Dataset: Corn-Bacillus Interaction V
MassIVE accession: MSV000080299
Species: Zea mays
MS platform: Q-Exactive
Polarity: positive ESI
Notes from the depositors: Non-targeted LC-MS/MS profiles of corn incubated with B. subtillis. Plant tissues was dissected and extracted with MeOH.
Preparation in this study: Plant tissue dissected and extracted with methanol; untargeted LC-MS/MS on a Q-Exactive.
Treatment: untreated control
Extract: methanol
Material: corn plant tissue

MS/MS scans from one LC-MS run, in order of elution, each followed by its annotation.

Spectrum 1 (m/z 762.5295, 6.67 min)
++++, above 70% of base peak: 573.488 [C37H65O4+]
+++, 30-70%: 574.491
++, 10-30%: 81.070 [C6H9+]; 93.070 [C7H9+]; 95.086 [C7H11+]; 109.101 [C8H13+]; 120.966; 313.273 [C19H37O3+]
+, below 10%: 79.055 [C6H7+]; 83.086 [C6H11+]; 85.101 [C6H13+]; 89.061; 91.055; 97.101 [C7H13+]; 102.069; 105.071; 107.086 [C8H11+]; 117.092; 119.087; 121.101 [C9H13+]; 123.117 [C9H15+]; 124.082; 131.087; 133.103; 135.117 [C10H15+]; 147.119; 149.135; 239.241; 335.264; 337.279; 426.238; 447.351; 457.231; 572.486 [C33H66NO6+]; 573.399; 575.493
Best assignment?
PG 34:3, C40H73O10P, [M+NH4]+; phosphatidylglycerol (or its isomer BMP) by its class-specific fragments.

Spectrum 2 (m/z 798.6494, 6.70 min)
++++, above 70% of base peak: 262.253 [C18H32N+]
++, 10-30%: 263.256; 600.573 [C40H74NO2+]
+, below 10%: 79.055; 80.055; 81.070 [C6H9+]; 83.086; 87.045; 91.055; 93.070 [C7H9+]; 94.066 [C6H8N+]; 95.087; 102.069; 107.087 [C8H11+]; 109.102; 117.091 [C6H13O2+]; 119.087; 121.101 [C9H13+]; 124.082; 133.087; 133.103; 135.119; 146.094; 168.109; 190.122; 233.230; 245.230; 250.253 [C17H32N+]; 280.263 [C18H34NO+]; 356.359; 588.583; 601.575; 602.583; 603.603; 618.582 [C40H76NO3+]; 619.599
Annotation?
C46H88NO9+; most likely C46H87NO9 as [M+H]+. No structure assigned.

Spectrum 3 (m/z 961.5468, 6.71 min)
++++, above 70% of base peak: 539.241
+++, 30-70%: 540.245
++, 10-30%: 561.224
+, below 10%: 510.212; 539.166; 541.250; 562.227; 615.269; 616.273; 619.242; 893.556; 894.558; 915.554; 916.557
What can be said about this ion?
No annotation.

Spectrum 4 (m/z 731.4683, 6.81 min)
++++, above 70% of base peak: 134.982 [CH5NaO4P+]; 619.469
+++, 30-70%: 163.112 [C11H15O+]; 620.475
++, 10-30%: 79.054 [C6H7+]; 81.070 [C6H9+]; 93.070 [C7H9+]; 95.086 [C7H11+]; 597.491 [C39H65O4+]
+, below 10%: 83.086; 89.060; 91.055; 105.071; 107.086 [C8H11+]; 109.102; 119.087; 121.102 [C9H13+]; 123.118; 149.061; 164.117; 277.183; 421.204; 447.352; 453.238; 561.230; 598.503; 621.491
Best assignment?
C40H69NaO8P+; most likely C40H69O8P as [M+Na]+. No structure assigned.
Structure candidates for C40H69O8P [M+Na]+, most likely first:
- CCC=CCC=CCC=CCCCCCCCC(=O)OC(COC(=O)CCCCCCCC=CCC=CCCCCC)COP(=O)(O)OC, p=0.30
- CCC=CCC=CCC=CCCCCCCCCCC(=O)OC(COC(=O)CCCCCCCC=CCC=CCCC)COP(=O)(O)OC, p=0.11
- CCC=CCC=CCC=CCC=CCCCCCCCCC(=O)OC(COC(=O)CCCCCCCC=CCCCC)COP(=O)(O)OC, p=0.05
- CCC=CCC=CCC=CCCCCCC(=O)OC(COC(=O)CCCCCCCCCC=CCC=CCCCCC)COP(=O)(O)OC, p=0.05
- none of these, p=0.49

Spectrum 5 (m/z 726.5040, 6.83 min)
++++, above 70% of base peak: 597.488
+++, 30-70%: 81.070 [C6H9+]; 95.086 [C7H11+]; 598.492 [C35H69NO4P+]
++, 10-30%: 79.055 [C6H7+]; 93.070 [C7H9+]; 107.086 [C8H11+]; 109.101 [C8H13+]; 121.101 [C9H13+]; 135.117 [C10H15+]
+, below 10%: 83.086; 91.054 [C7H7+]; 95.050; 105.071 [C8H9+]; 113.001 [CH6O4P+]; 117.071; 119.087; 123.118 [C9H15+]; 133.103; 137.134; 147.119; 149.134; 161.134; 169.028; 261.224; 263.238; 317.250; 337.278; 447.352; 599.509
What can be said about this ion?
Composition C40H73NO8P+; not identified further. Likely class: Glycerophospholipids.
